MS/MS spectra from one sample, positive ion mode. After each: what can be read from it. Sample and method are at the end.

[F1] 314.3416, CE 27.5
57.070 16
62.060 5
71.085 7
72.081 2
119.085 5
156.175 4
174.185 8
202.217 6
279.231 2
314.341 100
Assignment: Likely formula C20H43NO ([M+H]+, ion C20H44NO+).
Ranked candidates for C20H43NO [M+H]+: 0.24 2-[decyl(octyl)amino]ethanol, CCCCCCCCCCN(CCO)CCCCCCCC; 0.76 something else
Peaks: 57.070: C4H9+; 62.060: C2H8NO+; 71.085: C5H11+; 72.081: C4H10N+; 156.175: C10H22N+; 174.185: C10H24NO+; 202.217: C12H28NO+; 314.341: C20H44NO+ (precursor)

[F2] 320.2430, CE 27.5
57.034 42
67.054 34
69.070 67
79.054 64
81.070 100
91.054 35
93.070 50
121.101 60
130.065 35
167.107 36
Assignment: The ion is C16H34NO5+.
Peaks: 57.034: C3H5O+; 67.054: C5H7+; 69.070: C5H9+; 79.054: C6H7+; 81.070: C6H9+; 91.054: C7H7+; 93.070: C7H9+; 121.101: C9H13+; 167.107: C10H15O2+

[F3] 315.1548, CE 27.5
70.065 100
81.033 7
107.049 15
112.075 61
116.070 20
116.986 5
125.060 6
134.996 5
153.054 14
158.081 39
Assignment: The ion is C14H23N2O6+.
Ranked candidates for C7H11NO3 [2M+H]+: 0.30 N-acetylproline, CC(=O)N1CCCC1C(=O)O; 0.03 2-acetamidopent-3-enoic acid, CC=CC(NC(C)=O)C(=O)O; 0.67 something else
Peaks: 70.065: C4H8N+; 81.033: C5H5O+; 107.049: C7H7O+; 112.075: C6H10NO+; 116.070: C5H10NO2+; 125.060: C7H9O2+; 153.054: C8H9O3+; 158.081: C7H12NO3+

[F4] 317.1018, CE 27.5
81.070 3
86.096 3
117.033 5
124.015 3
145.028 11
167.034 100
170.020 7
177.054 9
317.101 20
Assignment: Likely formula C17H16O6 ([M+H]+, ion C17H17O6+).
Peaks: 117.033: C8H5O+; 145.028: C9H5O2+; 167.034: C8H7O4+; 177.054: C10H9O3+; 317.101: C17H17O6+ (precursor)

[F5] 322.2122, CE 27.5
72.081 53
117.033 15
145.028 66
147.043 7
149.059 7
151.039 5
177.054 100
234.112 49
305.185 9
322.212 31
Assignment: Likely formula C17H27N3O3 ([M+H]+, ion C17H28N3O3+).
Ranked candidates for C17H27N3O3 [M+H]+: 0.18 COc1cc(C=CC(=O)NCCCNCCCCN)ccc1O (in silico); 0.16 COc1cc(C=CC(=O)NCCCCNCCCN)ccc1O; 0.66 something else
Peaks: 72.081: C4H10N+; 117.033: C8H5O+; 145.028: C9H5O2+; 147.043: C9H7O2+; 149.059: C9H9O2+; 151.039: C8H7O3+; 177.054: C10H9O3+; 234.112: C13H16NO3+ loss of C4H12N2; 305.185: C17H25N2O3+ loss of NH3; 322.212: C17H28N3O3+ (precursor)

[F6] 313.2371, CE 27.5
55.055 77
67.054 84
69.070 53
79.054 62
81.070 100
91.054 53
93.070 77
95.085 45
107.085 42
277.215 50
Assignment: The ion is C18H33O4+.
Peaks: 55.055: C4H7+; 67.054: C5H7+; 69.070: C5H9+; 79.054: C6H7+; 81.070: C6H9+; 91.054: C7H7+; 93.070: C7H9+; 95.085: C7H11+; 107.085: C8H11+; 277.215: C18H29O2+ loss of 2 H2O

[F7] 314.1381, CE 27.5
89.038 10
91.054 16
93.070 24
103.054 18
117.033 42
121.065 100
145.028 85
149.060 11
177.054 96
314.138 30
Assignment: Putatively feruloyltyramine (C18H19NO4, [M+H]+): COc1cc(C=CC(=O)NCCc2ccc(O)cc2)ccc1O Regioisomers cannot be ruled out by MS2. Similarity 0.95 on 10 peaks.
Peaks: 89.038: C7H5+; 91.054: C7H7+ benzyl/tropylium; 93.070: C7H9+; 103.054: C8H7+; 117.033: C8H5O+; 121.065: C8H9O+; 145.028: C9H5O2+; 149.060: C9H9O2+; 177.054: C10H9O3+ feruloyl acylium; 314.138: C18H20NO4+ (precursor)

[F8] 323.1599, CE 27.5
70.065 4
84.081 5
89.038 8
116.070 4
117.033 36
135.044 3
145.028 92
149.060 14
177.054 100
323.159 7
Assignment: Likely formula C16H22N2O5 ([M+H]+, ion C16H23N2O5+). Likely class: Cinnamic acids and derivatives.
Ranked candidates for C16H22N2O5 [M+H]+: 0.12 Feruloyl lysine, COc1cc(C=CC(=O)NCCCCC(N)C(=O)O)ccc1O (in silico); 0.03 COc1cc(C=CC(=O)NC(CCCCN)C(=O)O)ccc1O (in silico); 0.85 something else
Peaks: 70.065: C4H8N+; 84.081: C5H10N+; 89.038: C7H5+; 116.070: C5H10NO2+; 117.033: C8H5O+; 145.028: C9H5O2+; 149.060: C9H9O2+; 177.054: C10H9O3+; 323.159: C16H23N2O5+ (precursor)

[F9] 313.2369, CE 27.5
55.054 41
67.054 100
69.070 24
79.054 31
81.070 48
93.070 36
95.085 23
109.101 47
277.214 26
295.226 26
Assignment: The ion is C18H33O4+.
Peaks: 55.054: C4H7+; 67.054: C5H7+; 69.070: C5H9+; 79.054: C6H7+; 81.070: C6H9+; 93.070: C7H9+; 95.085: C7H11+; 109.101: C8H13+; 295.226: C18H31O3+ loss of H2O

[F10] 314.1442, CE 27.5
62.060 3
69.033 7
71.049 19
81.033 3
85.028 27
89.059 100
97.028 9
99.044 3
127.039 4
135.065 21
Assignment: The ion is C11H24NO9+.
Peaks: 69.033: C4H5O+; 71.049: C4H7O+; 85.028: C4H5O2+; 89.059: C4H9O2+; 97.028: C5H5O2+; 135.065: C5H11O4+

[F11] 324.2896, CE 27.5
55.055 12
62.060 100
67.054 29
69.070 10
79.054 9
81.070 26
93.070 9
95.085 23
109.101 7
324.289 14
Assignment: [M+H]+ of NAE 18:2, C20H37NO2.
Peaks: 55.055: C4H7+; 62.060: C2H8NO+; 67.054: C5H7+; 69.070: C5H9+; 79.054: C6H7+; 81.070: C6H9+; 93.070: C7H9+; 95.085: C7H11+; 109.101: C8H13+; 324.289: C20H38NO2+ (precursor)

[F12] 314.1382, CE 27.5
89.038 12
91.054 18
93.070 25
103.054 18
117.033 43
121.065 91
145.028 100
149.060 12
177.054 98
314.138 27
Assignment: feruloyltyramine, C18H19NO4, [M+H]+, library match (level 2). SMILES COc1cc(C=CC(=O)NCCc2ccc(O)cc2)ccc1O. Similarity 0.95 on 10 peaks.
Peaks: 89.038: C7H5+; 91.054: C7H7+ benzyl/tropylium; 93.070: C7H9+; 103.054: C8H7+; 117.033: C8H5O+; 121.065: C8H9O+; 145.028: C9H5O2+; 149.060: C9H9O2+; 177.054: C10H9O3+ feruloyl acylium; 314.138: C18H20NO4+ (precursor)

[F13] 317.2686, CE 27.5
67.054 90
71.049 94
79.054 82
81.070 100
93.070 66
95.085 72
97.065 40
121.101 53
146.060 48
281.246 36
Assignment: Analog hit: FA 18:1;O2 | [M+H]+ | delta +2.0157 | +H2. Ion C18H37O4+, neutral C18H36O4. Treat the relationship as a lead only.
Peaks: 67.054: C5H7+; 71.049: C4H7O+; 79.054: C6H7+; 81.070: C6H9+; 93.070: C7H9+; 95.085: C7H11+; 97.065: C6H9O+; 121.101: C9H13+

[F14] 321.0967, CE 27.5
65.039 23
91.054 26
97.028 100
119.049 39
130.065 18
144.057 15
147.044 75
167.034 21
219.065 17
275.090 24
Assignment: Likely formula C16H16O7 ([M+H]+, ion C16H17O7+).
Ranked candidates for C16H16O7 [M+H]+: 0.09 3-p-Coumaroyl-1,5-quinolactone, O=C(C=Cc1ccc(O)cc1)OC1CC2(O)CC(OC2=O)C1O; 0.04 O=C(C=Cc1ccc(O)cc1)OC1CC(C(=O)O)=CC(O)C1O; 0.87 something else
Peaks: 65.039: C5H5+; 91.054: C7H7+; 97.028: C5H5O2+; 119.049: C8H7O+; 144.057: C10H8O+•; 147.044: C9H7O2+; 167.034: C8H7O4+; 219.065: C12H11O4+

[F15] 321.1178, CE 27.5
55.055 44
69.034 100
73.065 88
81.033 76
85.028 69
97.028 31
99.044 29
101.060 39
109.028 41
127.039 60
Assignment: The ion is C13H21O9+.
Peaks: 55.055: C4H7+; 69.034: C4H5O+; 73.065: C4H9O+; 81.033: C5H5O+; 85.028: C4H5O2+; 97.028: C5H5O2+; 99.044: C5H7O2+; 101.060: C5H9O2+; 109.028: C6H5O2+; 127.039: C6H7O3+

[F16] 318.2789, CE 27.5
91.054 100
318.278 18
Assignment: The ion is C21H36NO+.
Peaks: 91.054: C7H7+; 318.278: C21H36NO+ (precursor)

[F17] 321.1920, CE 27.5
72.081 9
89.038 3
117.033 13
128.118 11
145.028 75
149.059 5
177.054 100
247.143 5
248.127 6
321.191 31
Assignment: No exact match. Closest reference: Feruloyl agmatine, COc1cc(C=CC(=O)NCCCCN=C(N)N)ccc1O ([M+H]+ 307.1765), shifted by +14.0157 (+CH2). That gives C16H24N4O3 ([M+H]+). The link is tentative. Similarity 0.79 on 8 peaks.
Peaks: 117.033: C8H5O+; 128.118: C6H14N3+; 145.028: C9H5O2+; 149.059: C9H9O2+; 177.054: C10H9O3+; 247.143: C14H19N2O2+ loss of C2H6N2O; 248.127: C14H18NO3+ loss of C2H7N3; 321.191: C16H25N4O3+ (precursor)

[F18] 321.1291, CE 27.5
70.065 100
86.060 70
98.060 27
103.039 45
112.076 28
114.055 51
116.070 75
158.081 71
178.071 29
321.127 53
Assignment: Likely formula C12H20N2O8 ([M+H]+, ion C12H21N2O8+). Likely class: Carboxylic acids and derivatives.
Ranked candidates for C12H20N2O8 [M+H]+: 0.36 Mugineic acid, O=C(O)C(O)CCNC(C(=O)O)C(O)CN1CCC1C(=O)O; 0.14 3-epi-3-hydroxy-2'-deoxymugineic acid, O=C(O)C(O)CCNC(CCN1CC(O)C1C(=O)O)C(=O)O; 0.03 C=C(COO)N(CCN(CCC(=O)O)CC(=O)O)C(=C)OO; 0.47 something else
Peaks: 70.065: C4H8N+; 86.060: C4H8NO+; 98.060: C5H8NO+; 103.039: C4H7O3+; 112.076: C6H10NO+; 114.055: C5H8NO2+; 116.070: C5H10NO2+; 158.081: C7H12NO3+; 178.071: C6H12NO5+; 321.127: C12H21N2O8+ (precursor)

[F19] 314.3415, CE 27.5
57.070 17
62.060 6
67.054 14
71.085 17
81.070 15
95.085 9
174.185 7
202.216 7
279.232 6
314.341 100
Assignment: Likely formula C20H43NO ([M+H]+, ion C20H44NO+).
Ranked candidates for C20H43NO [M+H]+: 0.24 2-[decyl(octyl)amino]ethanol, CCCCCCCCCCN(CCO)CCCCCCCC; 0.76 something else
Peaks: 57.070: C4H9+; 62.060: C2H8NO+; 67.054: C5H7+; 71.085: C5H11+; 81.070: C6H9+; 95.085: C7H11+; 174.185: C10H24NO+; 202.216: C12H28NO+; 314.341: C20H44NO+ (precursor)

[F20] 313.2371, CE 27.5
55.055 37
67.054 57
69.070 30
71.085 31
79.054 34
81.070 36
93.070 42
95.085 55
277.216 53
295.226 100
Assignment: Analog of FA 18:3;O; mass difference +18.0106, +H2O. Ion formula C18H33O4+. Suggests water added: a hydrated form, or a less dehydrated ion of the same compound. The formula is firmer than the structure.
Peaks: 55.055: C4H7+; 67.054: C5H7+; 69.070: C5H9+; 71.085: C5H11+; 79.054: C6H7+; 81.070: C6H9+; 93.070: C7H9+; 95.085: C7H11+; 277.216: C18H29O2+ loss of 2 H2O; 295.226: C18H31O3+ loss of H2O

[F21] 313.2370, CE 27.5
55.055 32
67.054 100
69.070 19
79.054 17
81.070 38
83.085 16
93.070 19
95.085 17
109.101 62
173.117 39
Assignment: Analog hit: FA 18:1;O2 | [M+H-H2O]+ | delta +15.9949 | +O. That gives C18H33O4+. Most simply an extra oxygen (hydroxylated or oxidized form), position undetermined. The formula is firmer than the structure.
Peaks: 55.055: C4H7+; 67.054: C5H7+; 69.070: C5H9+; 79.054: C6H7+; 81.070: C6H9+; 83.085: C6H11+; 93.070: C7H9+; 95.085: C7H11+; 109.101: C8H13+

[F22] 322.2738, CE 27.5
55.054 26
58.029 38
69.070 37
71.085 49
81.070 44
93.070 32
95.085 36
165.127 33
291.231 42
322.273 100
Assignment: Likely formula C20H35NO2 ([M+H]+, ion C20H36NO2+).
Ranked candidates for C20H35NO2 [M+H]+: 0.11 CCCCCc1cc(C)c(CCCCCCCCC(=O)NC)o1 (in silico); 0.89 something else
Peaks: 55.054: C4H7+; 58.029: C2H4NO+; 69.070: C5H9+; 71.085: C5H11+; 81.070: C6H9+; 93.070: C7H9+; 95.085: C7H11+; 165.127: C11H17O+; 291.231: C19H31O2+ loss of CH5N; 322.273: C20H36NO2+ (precursor)

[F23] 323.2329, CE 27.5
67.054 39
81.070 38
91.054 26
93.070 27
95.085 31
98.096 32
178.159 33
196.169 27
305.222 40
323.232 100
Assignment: Likely formula C18H30N2O3 ([M+H]+, ion C18H31N2O3+).
Peaks: 67.054: C5H7+; 81.070: C6H9+; 91.054: C7H7+; 93.070: C7H9+; 95.085: C7H11+; 98.096: C6H12N+; 178.159: C12H20N+; 196.169: C12H22NO+; 305.222: C18H29N2O2+ loss of H2O; 323.232: C18H31N2O3+ (precursor)

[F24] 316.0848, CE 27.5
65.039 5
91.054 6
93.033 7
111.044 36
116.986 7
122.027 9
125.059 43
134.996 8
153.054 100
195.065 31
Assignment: The ion is C13H18NO6S+. Likely class: Carboxylic acids and derivatives.
Peaks: 65.039: C5H5+; 91.054: C7H7+; 93.033: C6H5O+; 111.044: C6H7O2+; 122.027: C3H8NO2S+; 125.059: C7H9O2+; 153.054: C8H9O3+; 195.065: C10H11O4+

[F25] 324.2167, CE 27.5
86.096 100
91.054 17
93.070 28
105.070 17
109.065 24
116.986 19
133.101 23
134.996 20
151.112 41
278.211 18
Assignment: Tentative: JA-L-Ile (C18H29NO4, [M+H]+), C(C)C(C)C(NC(=O)CC1CCC(=O)C1CC=CCC)C(=O)O, or a close isomer.
Peaks: 86.096: C5H12N+; 91.054: C7H7+; 93.070: C7H9+; 105.070: C8H9+; 109.065: C7H9O+; 133.101: C10H13+; 151.112: C10H15O+; 278.211: C17H28NO2+ loss of CH2O2

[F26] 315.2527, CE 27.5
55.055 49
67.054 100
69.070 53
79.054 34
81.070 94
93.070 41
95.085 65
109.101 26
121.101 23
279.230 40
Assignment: Likely formula C18H34O4 ([M+H]+, ion C18H35O4+).
Peaks: 55.055: C4H7+; 67.054: C5H7+; 69.070: C5H9+; 79.054: C6H7+; 81.070: C6H9+; 93.070: C7H9+; 95.085: C7H11+; 109.101: C8H13+; 121.101: C9H13+

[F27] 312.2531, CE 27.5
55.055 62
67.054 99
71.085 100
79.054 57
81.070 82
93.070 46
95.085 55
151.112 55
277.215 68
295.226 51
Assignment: The ion is C18H34NO3+.
Peaks: 55.055: C4H7+; 67.054: C5H7+; 71.085: C5H11+; 79.054: C6H7+; 81.070: C6H9+; 93.070: C7H9+; 95.085: C7H11+; 151.112: C10H15O+; 277.215: C18H29O2+ loss of H2O + NH3; 295.226: C18H31O3+ loss of NH3

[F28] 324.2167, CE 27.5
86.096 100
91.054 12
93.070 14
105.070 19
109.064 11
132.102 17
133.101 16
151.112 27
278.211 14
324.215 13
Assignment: C18H29NO4, seen as [M+H]+. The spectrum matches JA-L-Ile, CCC=CCC1C(=O)CCC1CC(=O)NC(C(=O)O)C(C)CC (MSI level 2). A positional isomer or stereoisomer could give the same spectrum.
Peaks: 86.096: C5H12N+; 91.054: C7H7+; 93.070: C7H9+; 105.070: C8H9+; 109.064: C7H9O+; 132.102: C6H14NO2+; 133.101: C10H13+; 151.112: C10H15O+; 278.211: C17H28NO2+ loss of CH2O2; 324.215: C18H30NO4+ (precursor)

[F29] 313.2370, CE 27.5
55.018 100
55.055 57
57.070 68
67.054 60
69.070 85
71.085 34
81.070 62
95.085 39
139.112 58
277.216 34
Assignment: Level 3: related to the [M+H-H2O]+ ion of 16-hydroxypalmitic acid, O=C(O)CCCCCCCCCCCCCCCO, with +C2H2O2 (+58.0055 Da). That gives C18H33O4+. The link is tentative.
Peaks: 55.018: C3H3O+; 55.055: C4H7+; 57.070: C4H9+; 67.054: C5H7+; 69.070: C5H9+; 71.085: C5H11+; 81.070: C6H9+; 95.085: C7H11+; 139.112: C9H15O+; 277.216: C18H29O2+ loss of 2 H2O

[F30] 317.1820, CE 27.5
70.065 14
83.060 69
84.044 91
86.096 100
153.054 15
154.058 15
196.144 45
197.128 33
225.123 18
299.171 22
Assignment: Likely formula C13H24N4O5 ([M+H]+, ion C13H25N4O5+).
Ranked candidates for C13H24N4O5 [M+H]+: 0.30 Gln-Leu-Gly, CC(C)CC(NC(=O)C(N)CCC(N)=O)C(=O)NCC(=O)O; 0.70 something else
Peaks: 70.065: C4H8N+; 83.060: C4H7N2+; 84.044: C4H6NO+; 86.096: C5H12N+; 153.054: C8H9O3+; 196.144: C10H18N3O+; 197.128: C10H17N2O2+; 225.123: C11H17N2O3+ loss of C2H8N2O2; 299.171: C13H23N4O4+ loss of H2O

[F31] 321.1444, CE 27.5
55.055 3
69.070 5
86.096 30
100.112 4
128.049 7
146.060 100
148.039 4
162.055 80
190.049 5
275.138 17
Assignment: Likely formula C16H20N2O5 ([M+H]+, ion C16H21N2O5+).
Peaks: 69.070: C5H9+; 86.096: C5H12N+; 128.049: C9H6N+; 146.060: C9H8NO+; 148.039: C8H6NO2+; 162.055: C9H8NO2+; 190.049: C10H8NO3+; 275.138: C15H19N2O3+ loss of CH2O2

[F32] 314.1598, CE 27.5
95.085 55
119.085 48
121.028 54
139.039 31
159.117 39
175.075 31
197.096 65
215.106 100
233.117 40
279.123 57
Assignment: Likely formula C15H20O6 ([M+NH4]+, ion C15H24NO6+).
Peaks: 95.085: C7H11+; 119.085: C9H11+; 121.028: C7H5O2+; 139.039: C7H7O3+; 159.117: C12H15+; 197.096: C14H13O+; 215.106: C14H15O2+ loss of CH9NO4; 233.117: C14H17O3+ loss of CH7NO3; 279.123: C15H19O5+ loss of H2O + NH3

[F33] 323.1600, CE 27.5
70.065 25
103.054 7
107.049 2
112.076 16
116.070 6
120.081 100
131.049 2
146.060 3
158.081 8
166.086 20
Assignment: Likely formula C16H22N2O5 ([M+H]+, ion C16H23N2O5+). Likely class: Carboxylic acids and derivatives.
Peaks: 70.065: C4H8N+; 103.054: C8H7+; 112.076: C6H10NO+; 116.070: C5H10NO2+; 120.081: C8H10N+; 158.081: C7H12NO3+; 166.086: C9H12NO2+

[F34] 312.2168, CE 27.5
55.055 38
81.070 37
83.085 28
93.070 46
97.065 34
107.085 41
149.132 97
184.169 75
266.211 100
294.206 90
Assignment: The ion is C17H30NO4+.
Peaks: 55.055: C4H7+; 81.070: C6H9+; 83.085: C6H11+; 93.070: C7H9+; 97.065: C6H9O+; 107.085: C8H11+; 149.132: C11H17+; 184.169: C11H22NO+; 266.211: C16H28NO2+ loss of CH2O2; 294.206: C17H28NO3+ loss of H2O

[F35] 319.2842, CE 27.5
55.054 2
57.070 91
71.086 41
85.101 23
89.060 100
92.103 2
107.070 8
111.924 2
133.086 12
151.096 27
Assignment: [M+H]+, C18H38O4, CCCCCCCCCCCCOCCOCCOCCO, Triethylene Glycol Monododecyl Ether [level 2] Chain, branch and double-bond positions are not determined. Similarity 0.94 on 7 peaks.
Peaks: 57.070: C4H9+; 71.086: C5H11+; 85.101: C6H13+; 107.070: C4H11O3+; 151.096: C6H15O4+

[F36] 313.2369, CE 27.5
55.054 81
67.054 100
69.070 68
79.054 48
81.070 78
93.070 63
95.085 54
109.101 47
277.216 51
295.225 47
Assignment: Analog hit: FA 18:2;O | [M+H]+ | delta +15.9949 | +O. Formula C18H32O4, [M+H]+. Likely change: an extra oxygen (hydroxylated or oxidized form). Treat the relationship as a lead only.
Peaks: 55.054: C4H7+; 67.054: C5H7+; 69.070: C5H9+; 79.054: C6H7+; 81.070: C6H9+; 93.070: C7H9+; 95.085: C7H11+; 109.101: C8H13+; 277.216: C18H29O2+ loss of 2 H2O; 295.225: C18H31O3+ loss of H2O

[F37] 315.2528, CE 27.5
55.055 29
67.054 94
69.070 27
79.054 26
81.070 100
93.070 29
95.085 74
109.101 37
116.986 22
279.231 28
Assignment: Likely formula C18H34O4 ([M+H]+, ion C18H35O4+).
Peaks: 55.055: C4H7+; 67.054: C5H7+; 69.070: C5H9+; 79.054: C6H7+; 81.070: C6H9+; 93.070: C7H9+; 95.085: C7H11+; 109.101: C8H13+; 279.231: C18H31O2+ loss of 2 H2O

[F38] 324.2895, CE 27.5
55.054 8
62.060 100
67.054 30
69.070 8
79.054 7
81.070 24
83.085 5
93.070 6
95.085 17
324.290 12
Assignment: [M+H]+ of NAE 18:2, C20H37NO2.
Peaks: 55.054: C4H7+; 62.060: C2H8NO+; 67.054: C5H7+; 69.070: C5H9+; 79.054: C6H7+; 81.070: C6H9+; 83.085: C6H11+; 93.070: C7H9+; 95.085: C7H11+; 324.290: C20H38NO2+ (precursor)

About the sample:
Organism listed for the study: Zea mays
Instrument: Q Exactive
Study: Reference metabolome of Zea mays, several tissues, redundant spectra removed
